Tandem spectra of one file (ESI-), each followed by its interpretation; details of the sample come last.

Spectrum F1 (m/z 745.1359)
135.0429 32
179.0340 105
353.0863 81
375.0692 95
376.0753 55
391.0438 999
Not annotated. Elutes at 3.3 min. Energy setting: 30.

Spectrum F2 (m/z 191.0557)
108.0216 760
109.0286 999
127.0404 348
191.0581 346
Composition C7H11O6-; not identified further. Possibly formed in the source. Elutes at 3.2 min. Energy setting: 30.
Annotated peaks: 127.0404 C6H7O3- loss of CH2O2 + H2O | 109.0286 C6H5O2- loss of CH6O4 | 108.0216 C6H4O2-•

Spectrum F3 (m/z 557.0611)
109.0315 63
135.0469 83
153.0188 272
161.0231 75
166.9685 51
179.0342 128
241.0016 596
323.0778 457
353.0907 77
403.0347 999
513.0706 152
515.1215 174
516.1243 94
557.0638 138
Composition C22H21O15S-; not identified further. Elutes at 3.9 min. Energy setting: 30.
Annotated peaks: 557.0638 C22H21O15S- precursor | 513.0706 C21H21O13S- loss of CO2 | 403.0347 C15H15O11S- | 323.0778 C15H15O8- | 241.0016 C6H9O8S- | 179.0342 C9H7O4- | 161.0231 C9H5O3- | 153.0188 C7H5O4-

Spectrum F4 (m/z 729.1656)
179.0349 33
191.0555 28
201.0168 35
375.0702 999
Composition C32H34NaO18-; not identified further. Another ion of the same compound would help confirm this. Elutes at 3.4 min. Energy setting: 30.

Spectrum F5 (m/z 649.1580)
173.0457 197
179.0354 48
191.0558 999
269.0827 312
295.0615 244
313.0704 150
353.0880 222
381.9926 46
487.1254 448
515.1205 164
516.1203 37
Composition C33H29O14-; not identified further. Class: Organooxygen compounds. Elutes at 3.9 min. Energy setting: 30.
Annotated peaks: 515.1205 C25H23O12- | 487.1254 C24H23O11- | 353.0880 C16H17O9- | 313.0704 C17H13O6- | 295.0615 C17H11O5- | 269.0827 C16H13O4- | 191.0558 C7H11O6- | 179.0354 C9H7O4- | 173.0457 C7H9O5-

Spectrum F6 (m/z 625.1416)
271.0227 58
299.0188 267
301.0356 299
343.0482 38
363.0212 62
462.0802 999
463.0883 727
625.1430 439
Likely formula C27H30O17 ([M-H]-, ion C27H29O17-). Class: Flavonoids. Elutes at 3.5 min. Energy setting: 30.
Annotated peaks: 625.1430 C27H29O17- precursor | 463.0883 C21H19O12- | 462.0802 C21H18O12-• | 363.0212 C12H11O13- | 301.0356 C15H9O7-
Possible structures for C27H30O17 [M-H]- (probability): q-Gal-glu, O=c1c(OC2OC(CO)C(O)C(O)C2O)c(-c2ccc(O)c(O)c2)oc2cc(OC3OC(CO)C(O)C(O)C3O)cc(O)c12 0.46 | Linocinamarin, O=c1c(OC2OC(CO)C(O)C(O)C2O)c(-c2ccc(O)cc2)oc2c(OC3OC(CO)C(O)C(O)C3O)c(O)cc(O)c12 0.04 | something else 0.50

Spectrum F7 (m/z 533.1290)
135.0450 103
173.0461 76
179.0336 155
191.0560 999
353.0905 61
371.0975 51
Composition C25H25O13-; not identified further. Class: Organooxygen compounds. Elutes at 3.4 min. Energy setting: 30.
Annotated peaks: 371.0975 C16H19O10- | 191.0560 C7H11O6- | 179.0336 C9H7O4- | 173.0461 C7H9O5- | 135.0450 C8H7O2-

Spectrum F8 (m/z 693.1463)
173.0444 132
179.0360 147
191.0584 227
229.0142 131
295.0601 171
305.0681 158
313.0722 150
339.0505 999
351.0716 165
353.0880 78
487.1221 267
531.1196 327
Likely formula C34H30O16 ([M-H]-, ion C34H29O16-). Elutes at 3.7 min. Energy setting: 30.
Annotated peaks: 487.1221 C24H23O11- | 353.0880 C16H17O9- | 351.0716 C16H15O9- | 339.0505 C18H11O7- | 313.0722 C17H13O6- | 295.0601 C17H11O5- | 173.0444 C7H9O5-

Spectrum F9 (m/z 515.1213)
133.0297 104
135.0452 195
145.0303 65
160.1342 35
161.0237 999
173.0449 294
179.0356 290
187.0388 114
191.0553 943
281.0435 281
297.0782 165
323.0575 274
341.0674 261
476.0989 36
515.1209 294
Composition C25H23O12-; not identified further. Class: Organooxygen compounds. Possibly formed in the source. Elutes at 3.7 min. Energy setting: 30.
Annotated peaks: 515.1209 C25H23O12- precursor | 341.0674 C18H13O7- | 323.0575 C18H11O6- | 281.0435 C16H9O5- | 191.0553 C7H11O6- | 187.0388 C11H7O3- | 179.0356 C9H7O4- | 173.0449 C7H9O5- | 161.0237 C9H5O3- | 135.0452 C8H7O2- | 133.0297 C8H5O2-

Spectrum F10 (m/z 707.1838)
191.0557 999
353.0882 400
Composition C32H35O18-; not identified further. Class: Organooxygen compounds. Elutes at 3.6 min. Energy setting: 30.
Annotated peaks: 353.0882 C16H17O9- | 191.0557 C7H11O6-

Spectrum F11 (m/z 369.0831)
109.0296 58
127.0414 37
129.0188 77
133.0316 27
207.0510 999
Likely formula C16H18O10 ([M-H]-, ion C16H17O10-). Elutes at 3.4 min. Energy setting: 30.
Annotated peaks: 207.0510 C7H11O7- | 129.0188 C5H5O4- | 109.0296 C6H5O2-
Possible structures for C16H18O10 [M-H]- (probability): O=C(C=Cc1ccc(O)c(O)c1)OC1CC(O)(C(=O)O)C(O)C(O)C1O 0.12 | O=C(C=Cc1ccc(O)c(O)c1)OC1C(O)C(O)CC(O)(C(=O)O)C1O (in silico) 0.06 | something else 0.82

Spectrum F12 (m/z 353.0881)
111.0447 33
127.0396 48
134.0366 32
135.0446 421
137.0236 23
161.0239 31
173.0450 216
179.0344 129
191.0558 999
C16H18O9, seen as [M-H]-. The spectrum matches Chlorogenic Acid, C(=CC(=O)OC1CC(O)(C(=O)O)CC(O)C1O)c1ccc(O)c(O)c1 (MSI level 2). Alternative with the same formula: Cryptochlorogenic acid (O=C(C=Cc1ccc(O)c(O)c1)OC1C(O)CC(O)(C(=O)O)CC1O). Compound class: Organic oxygen compounds / Organooxygen compounds. Elutes at 3.4 min. Energy setting: 30.
Annotated peaks: 191.0558 C7H11O6- | 179.0344 C9H7O4- | 173.0450 C7H9O5- | 161.0239 C9H5O3- | 135.0446 C8H7O2- | 127.0396 C6H7O3- | 111.0447 C6H7O2-

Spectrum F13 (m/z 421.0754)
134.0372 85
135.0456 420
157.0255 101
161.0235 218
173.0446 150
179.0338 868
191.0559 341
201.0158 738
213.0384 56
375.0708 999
Composition C17H18NaO11-; not identified further. Another ion of the same compound would help confirm this. Elutes at 3.5 min. Energy setting: 30.
Annotated peaks: 375.0708 C16H16NaO9- loss of CH2O2 | 213.0384 C7H10NaO6- | 201.0158 C9H6NaO4- | 191.0559 C7H11O6- | 179.0338 C9H7O4- | 173.0446 C7H9O5- | 161.0235 C9H5O3- | 135.0456 C8H7O2-

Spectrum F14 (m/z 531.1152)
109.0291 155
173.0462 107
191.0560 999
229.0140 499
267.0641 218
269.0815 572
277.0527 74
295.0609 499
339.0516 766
Likely formula C25H24O13 ([M-H]-, ion C25H23O13-). Elutes at 3.5 min. Energy setting: 30.
Annotated peaks: 339.0516 C18H11O7- | 295.0609 C17H11O5- | 269.0815 C16H13O4- | 267.0641 C16H11O4- | 191.0560 C7H11O6- | 173.0462 C7H9O5- | 109.0291 C6H5O2-
Possible structures for C25H24O13 [M-H]- (probability): O=C(O)CC1OCC(O)C(O)C1OC(=O)C1=Cc2cc(O)c(O)cc2C(c2ccc(O)c(O)c2)C1C(=O)O 0.50 | something else 0.50

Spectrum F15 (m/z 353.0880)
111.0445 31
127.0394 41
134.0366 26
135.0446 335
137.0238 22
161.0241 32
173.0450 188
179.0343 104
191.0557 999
[M-H]- of Chlorogenic Acid (C16H18O9); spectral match. O=C(C=Cc1ccc(O)c(O)c1)OC1CC(O)(C(=O)O)CC(O)C1O Alternative with the same formula: Cryptochlorogenic acid (O=C(C=Cc1ccc(O)c(O)c1)OC1C(O)CC(O)(C(=O)O)CC1O). (Organooxygen compounds). Elutes at 3.2 min. Energy setting: 30.
Annotated peaks: 191.0557 C7H11O6- | 173.0450 C7H9O5- | 161.0241 C9H5O3- | 135.0446 C8H7O2- | 127.0394 C6H7O3- | 111.0445 C6H7O2-

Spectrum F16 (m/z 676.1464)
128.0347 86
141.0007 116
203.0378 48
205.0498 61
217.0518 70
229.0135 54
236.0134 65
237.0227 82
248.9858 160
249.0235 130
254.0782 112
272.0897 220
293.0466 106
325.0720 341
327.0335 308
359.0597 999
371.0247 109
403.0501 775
Not annotated. Elutes at 3.7 min. Energy setting: 30.

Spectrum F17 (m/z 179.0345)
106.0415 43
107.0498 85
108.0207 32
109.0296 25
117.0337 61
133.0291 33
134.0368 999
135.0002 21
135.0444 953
C9H8O4, seen as [M-H]-. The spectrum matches Caffeic acid, O=C(O)C=Cc1ccc(O)c(O)c1 (MSI level 2). Class: Cinnamic acids and derivatives. Elutes at 3.2 min. Energy setting: 30.
Annotated peaks: 135.0444 C8H7O2- loss of CO2 | 134.0368 C8H6O2-• | 133.0291 C8H5O2- loss of CH2O2 | 117.0337 C8H5O- loss of CH2O3 | 109.0296 C6H5O2- from *c1ccc(O)c(O)c1 | 107.0498 C7H7O- loss of C2O3

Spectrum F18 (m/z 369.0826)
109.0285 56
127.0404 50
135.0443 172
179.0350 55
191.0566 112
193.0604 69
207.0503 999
Likely formula C16H18O10 ([M-H]-, ion C16H17O10-). Elutes at 3.7 min. Energy setting: 30.
Annotated peaks: 207.0503 C7H11O7- | 191.0566 C7H11O6- | 179.0350 C9H7O4- | 135.0443 C8H7O2- | 127.0404 C6H7O3- | 109.0285 C6H5O2-
Possible structures for C16H18O10 [M-H]- (probability): O=C(C=Cc1ccc(O)c(O)c1)OC1CC(O)(C(=O)O)C(O)C(O)C1O 0.12 | O=C(C=Cc1ccc(O)c(O)c1)OC1C(O)C(O)CC(O)(C(=O)O)C1O (in silico) 0.06 | something else 0.82

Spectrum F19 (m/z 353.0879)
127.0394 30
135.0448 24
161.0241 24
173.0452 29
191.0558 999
Putatively Chlorogenic Acid (C16H18O9, [M-H]-): O=C(C=Cc1ccc(O)c(O)c1)OC1CC(O)(C(=O)O)CC(O)C1O. Compound class: Organic oxygen compounds > Organooxygen compounds. Elutes at 3.6 min. Energy setting: 30.
Annotated peaks: 191.0558 C7H11O6- quinate | 173.0452 C7H9O5- from *C1CC(O)(C(=O)O)CC(O)C1O | 161.0241 C9H5O3- from *C(=O)C=Cc1ccc(O)c(O)c1 | 135.0448 C8H7O2- from *C=Cc1ccc(O)c(O)c1 | 127.0394 C6H7O3-

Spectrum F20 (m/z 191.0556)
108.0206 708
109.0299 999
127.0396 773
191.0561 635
Composition C7H11O6-; not identified further. Possibly formed in the source. Elutes at 3.6 min. Energy setting: 30.
Annotated peaks: 191.0561 C7H11O6- precursor | 127.0396 C6H7O3- loss of CH2O2 + H2O | 109.0299 C6H5O2- loss of CH6O4 | 108.0206 C6H4O2-•

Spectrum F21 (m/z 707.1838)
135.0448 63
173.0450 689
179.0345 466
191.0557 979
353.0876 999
Composition C32H35O18-; not identified further. Elutes at 3.3 min. Energy setting: 30.
Annotated peaks: 353.0876 C16H17O9- | 191.0557 C7H11O6- | 179.0345 C9H7O4- | 173.0450 C7H9O5- | 135.0448 C8H7O2-

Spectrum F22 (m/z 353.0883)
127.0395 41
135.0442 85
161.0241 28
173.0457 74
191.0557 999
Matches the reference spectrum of Chlorogenic Acid. Formula C16H18O9, ion [M-H]-, structure C(=CC(=O)OC1CC(O)(C(=O)O)CC(O)C1O)c1ccc(O)c(O)c1. Compound class: Organic oxygen compounds / Organooxygen compounds. Elutes at 3.8 min. Energy setting: 30.
Annotated peaks: 191.0557 C7H11O6- quinate | 173.0457 C7H9O5- from *C1CC(O)(C(=O)O)CC(O)C1O | 161.0241 C9H5O3- from *C(=O)C=Cc1ccc(O)c(O)c1 | 135.0442 C8H7O2- from *C=Cc1ccc(O)c(O)c1 | 127.0395 C6H7O3-

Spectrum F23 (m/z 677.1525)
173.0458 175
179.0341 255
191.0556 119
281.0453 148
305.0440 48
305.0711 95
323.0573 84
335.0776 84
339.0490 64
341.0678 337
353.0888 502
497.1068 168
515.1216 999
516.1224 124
[M-H]- of C34H30O15. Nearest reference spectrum 3,4,5-tricaffeoylquinic acid, O=C(C=Cc1ccc(O)c(O)c1)OC1CC(O)(C(=O)O)CC(OC(=O)C=Cc2ccc(O)c(O)c2)C1OC(=O)C=Cc1ccc(O)c(O)c1; the fit is partial, so an isomer is as likely. (Organic oxygen compounds / Organooxygen compounds). Elutes at 3.9 min. Energy setting: 30.
Annotated peaks: 515.1216 C25H23O12- | 497.1068 C25H21O11- | 353.0888 C16H17O9- | 335.0776 C16H15O8- | 179.0341 C9H7O4- | 173.0458 C7H9O5-

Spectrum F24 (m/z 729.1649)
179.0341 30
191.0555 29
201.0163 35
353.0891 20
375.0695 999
Composition C32H34NaO18-; not identified further. Another ion of the same compound would help confirm this. Elutes at 3.1 min. Energy setting: 30.

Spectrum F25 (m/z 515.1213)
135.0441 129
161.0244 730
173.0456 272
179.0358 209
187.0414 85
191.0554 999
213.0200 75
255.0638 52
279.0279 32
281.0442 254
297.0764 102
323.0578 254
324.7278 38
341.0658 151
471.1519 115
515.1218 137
Composition C25H23O12-; not identified further. Class: Organooxygen compounds. Possibly formed in the source. Elutes at 3.7 min. Energy setting: 30.
Annotated peaks: 515.1218 C25H23O12- precursor | 341.0658 C18H13O7- | 297.0764 C17H13O5- | 281.0442 C16H9O5- | 191.0554 C7H11O6- | 179.0358 C9H7O4- | 173.0456 C7H9O5- | 161.0244 C9H5O3- | 135.0441 C8H7O2-

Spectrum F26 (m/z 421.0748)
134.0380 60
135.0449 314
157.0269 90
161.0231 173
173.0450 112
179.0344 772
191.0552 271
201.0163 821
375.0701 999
Composition C17H18NaO11-; not identified further. Class: Cinnamic acids and derivatives. Another ion of the same compound would help confirm this. Elutes at 3.2 min. Energy setting: 30.
Annotated peaks: 375.0701 C16H16NaO9- loss of CH2O2 | 201.0163 C9H6NaO4- | 191.0552 C7H11O6- | 179.0344 C9H7O4- | 173.0450 C7H9O5- | 161.0231 C9H5O3- | 157.0269 C8H6NaO2- | 135.0449 C8H7O2-

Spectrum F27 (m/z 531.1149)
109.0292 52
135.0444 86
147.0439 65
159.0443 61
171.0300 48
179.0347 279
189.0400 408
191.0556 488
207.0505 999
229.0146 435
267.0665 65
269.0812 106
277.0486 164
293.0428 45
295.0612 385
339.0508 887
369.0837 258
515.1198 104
Likely formula C25H24O13 ([M-H]-, ion C25H23O13-). Elutes at 3.8 min. Energy setting: 30.
Annotated peaks: 369.0837 C16H17O10- | 339.0508 C18H11O7- | 295.0612 C17H11O5- | 277.0486 C17H9O4- | 269.0812 C16H13O4- | 267.0665 C16H11O4- | 207.0505 C7H11O7- | 191.0556 C7H11O6- | 189.0400 C7H9O6- | 179.0347 C9H7O4- | 171.0300 C7H7O5- | 159.0443 C10H7O2- | 147.0439 C9H7O2- | 135.0444 C8H7O2- | 109.0292 C6H5O2-
Possible structures for C25H24O13 [M-H]- (probability): O=C(O)CC1OCC(O)C(O)C1OC(=O)C1=Cc2cc(O)c(O)cc2C(c2ccc(O)c(O)c2)C1C(=O)O 0.33 | something else 0.67

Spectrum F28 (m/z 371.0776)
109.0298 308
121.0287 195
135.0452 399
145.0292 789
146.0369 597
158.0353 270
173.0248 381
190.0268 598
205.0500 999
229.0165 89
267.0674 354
Likely formula C19H16O8 ([M-H]-, ion C19H15O8-). Elutes at 3.7 min. Energy setting: 30.
Annotated peaks: 267.0674 C16H11O4- | 205.0500 C11H9O4- | 190.0268 C10H6O4-• | 146.0369 C9H6O2-• | 145.0292 C9H5O2- | 135.0452 C8H7O2- | 121.0287 C7H5O2- | 109.0298 C6H5O2-
Possible structures for C19H16O8 [M-H]- (probability): COC(=O)C1OC(=O)C(=Cc2ccc(O)c(O)c2)C1c1ccc(O)c(O)c1 0.07 | COC(=O)C1C(=Cc2ccc(O)c(O)c2)C(=O)OC1c1ccc(O)c(O)c1 (in silico) 0.07 | something else 0.86

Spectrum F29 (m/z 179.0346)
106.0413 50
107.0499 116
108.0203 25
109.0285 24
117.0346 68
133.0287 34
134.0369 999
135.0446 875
Level 2: Caffeic acid | C9H8O4 | [M-H]- | C(=Cc1ccc(O)c(O)c1)C(=O)O Stereochemistry is not determined. Class: Cinnamic acids and derivatives. Elutes at 3.5 min. Energy setting: 30.
Annotated peaks: 135.0446 C8H7O2- loss of CO2 | 134.0369 C8H6O2-• | 133.0287 C8H5O2- loss of CH2O2 | 117.0346 C8H5O- loss of CH2O3 | 109.0285 C6H5O2- from *c1ccc(O)c(O)c1 | 107.0499 C7H7O- loss of C2O3

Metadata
Organism: Ipomoea batatas
Acquired on: Shimadzu LCMS-9030
Method: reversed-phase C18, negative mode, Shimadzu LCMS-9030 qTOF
Strain: Atacama
Material: leaves
Extract: 80% methanol
Run details: chromatography: Reversed phase; Shim pack Velox C18 (100 x 2.1 mm, 2.7 um); sample source: leaves Biological Replication
Study: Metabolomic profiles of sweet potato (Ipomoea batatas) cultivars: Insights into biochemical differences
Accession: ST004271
